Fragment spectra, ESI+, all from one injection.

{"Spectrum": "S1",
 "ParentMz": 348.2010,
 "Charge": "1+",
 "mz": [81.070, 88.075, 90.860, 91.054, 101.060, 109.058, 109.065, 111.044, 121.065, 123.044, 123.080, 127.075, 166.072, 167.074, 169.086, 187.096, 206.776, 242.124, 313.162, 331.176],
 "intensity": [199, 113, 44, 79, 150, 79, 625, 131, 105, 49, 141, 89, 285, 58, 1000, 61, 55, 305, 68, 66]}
The ion is C16H30NO7+. Estimated probability 0.94. Eluted at 4.2 min.
Peaks:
  331.176: C16H27O7+
  313.162: C16H25O6+
  242.124: C8H20NO7+
  187.096: C9H15O4+
  169.086: C9H13O3+
  166.072: C5H12NO5+
  127.075: C7H11O2+
  123.080: C8H11O+
  123.044: C7H7O2+
  121.065: C8H9O+
  111.044: C6H7O2+
  109.065: C7H9O+
  101.060: C5H9O2+
  91.054: C7H7+
  81.070: C6H9+

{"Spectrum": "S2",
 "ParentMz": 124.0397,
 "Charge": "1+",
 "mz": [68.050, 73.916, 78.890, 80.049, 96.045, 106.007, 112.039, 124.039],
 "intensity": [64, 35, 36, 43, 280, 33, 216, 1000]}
The ion is C6H6NO2+. Estimated probability 0.98. Eluted at 1.8 min.
Peaks:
  124.039: precursor
  96.045: C5H6NO+
  80.049: C5H6N+
  68.050: C4H6N+
Ranked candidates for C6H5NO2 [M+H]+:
  5-hydroxypyridine-2-carbaldehyde, O=Cc1ccc(O)cn1, p=0.10
  3-hydroxypyridine-2-carbaldehyde, O=Cc1ncccc1O, p=0.04
  4-oxo-1H-pyridine-2-carbaldehyde, O=Cc1cc(=O)cc[nH]1, p=0.04
  [1,3]dioxolo[4,5-b]pyridine, c1cnc2c(c1)OCO2, p=0.04
  none of these, p=0.78

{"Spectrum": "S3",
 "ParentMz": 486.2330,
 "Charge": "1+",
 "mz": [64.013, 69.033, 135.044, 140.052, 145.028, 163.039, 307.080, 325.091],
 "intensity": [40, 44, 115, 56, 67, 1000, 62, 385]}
C23H36NO10+; most likely C23H32O10 as [M+NH4]+. No structure assigned. Class: Cinnamic acids and derivatives. Estimated probability 0.96. Eluted at 4.4 min.
Peaks:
  325.091: C15H17O8+
  163.039: C9H7O3+
  145.028: C9H5O2+
  135.044: C8H7O2+
  69.033: C4H5O+

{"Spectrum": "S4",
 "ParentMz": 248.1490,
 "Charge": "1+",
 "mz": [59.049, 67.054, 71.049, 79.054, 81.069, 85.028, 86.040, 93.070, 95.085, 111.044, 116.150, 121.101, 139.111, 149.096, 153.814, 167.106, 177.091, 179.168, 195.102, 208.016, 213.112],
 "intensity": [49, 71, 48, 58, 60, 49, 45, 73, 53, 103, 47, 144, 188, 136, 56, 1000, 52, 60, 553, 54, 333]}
C11H22NO5+; most likely C11H18O5 as [M+NH4]+. No structure assigned. Estimated probability 0.97. Eluted at 4.5 min.
Peaks:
  213.112: C11H17O4+
  195.102: C11H15O3+
  177.091: C11H13O2+
  167.106: C10H15O2+
  149.096: C10H13O+
  139.111: C9H15O+
  121.101: C9H13+
  111.044: C6H7O2+
  95.085: C7H11+
  93.070: C7H9+
  85.028: C4H5O2+
  81.069: C6H9+
  79.054: C6H7+
  71.049: C4H7O+
  67.054: C5H7+
  59.049: C3H7O+
Ranked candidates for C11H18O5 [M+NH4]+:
  4-oxoundecanedioic acid, O=C(O)CCCCCCC(=O)CCC(=O)O (in silico), p=0.13
  6-oxoundecanedioic acid, O=C(O)CCCCC(=O)CCCCC(=O)O, p=0.04
  5-oxoundecanedioic acid, O=C(O)CCCCCC(=O)CCCC(=O)O, p=0.03
  none of these, p=0.80

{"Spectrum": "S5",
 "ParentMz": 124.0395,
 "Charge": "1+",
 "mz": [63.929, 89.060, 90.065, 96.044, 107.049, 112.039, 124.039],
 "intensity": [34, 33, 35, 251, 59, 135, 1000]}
C6H6NO2+; most likely C6H5NO2 as [M+H]+. No structure assigned. Estimated probability 0.98. Eluted at 1.3 min.
Peaks:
  124.039: precursor
  96.044: C5H6NO+
Ranked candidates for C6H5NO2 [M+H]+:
  Picolinic acid, O=C(O)c1ccccn1, p=0.46
  none of these, p=0.54

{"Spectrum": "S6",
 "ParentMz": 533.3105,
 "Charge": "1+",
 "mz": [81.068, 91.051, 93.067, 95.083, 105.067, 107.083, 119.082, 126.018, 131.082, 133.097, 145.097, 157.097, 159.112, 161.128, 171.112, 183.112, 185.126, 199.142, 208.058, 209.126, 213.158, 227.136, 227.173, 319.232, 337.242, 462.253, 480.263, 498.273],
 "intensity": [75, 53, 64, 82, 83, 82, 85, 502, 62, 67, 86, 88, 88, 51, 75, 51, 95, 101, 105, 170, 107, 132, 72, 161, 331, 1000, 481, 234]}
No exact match. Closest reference: a known compound, CC(CCC(=O)O)C1CCC2C3C(O)CC4CC(NCCS(=O)(=O)O)CCC4(C)C3CCC12C ([M+NH4]+ 517.3306), shifted by +15.9772 (+S -O). 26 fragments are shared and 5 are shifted. Ion C26H49N2O5S2+, neutral C26H45NO5S2. Treat the relationship as a lead only. Eluted at 5.6 min.
Peaks:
  498.273: C26H44NO4S2+
  480.263: C26H42NO3S2+
  462.253: C26H40NO2S2+
  337.242: C17H37O4S+
  213.158: C11H21N2O2+
  199.142: C10H19N2O2+
  185.126: C9H17N2O2+
  171.112: C8H15N2O2+
  161.128: C7H17N2O2+
  159.112: C7H15N2O2+
  145.097: C6H13N2O2+
  133.097: C5H13N2O2+
  131.082: C5H11N2O2+
  126.018: C5H4NO3+
  119.082: C4H11N2O2+
  107.083: C3H11N2O2+
  105.067: C3H9N2O2+
  93.067: C2H9N2O2+

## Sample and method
Species: Mus musculus
MS platform: Q Exactive
Project: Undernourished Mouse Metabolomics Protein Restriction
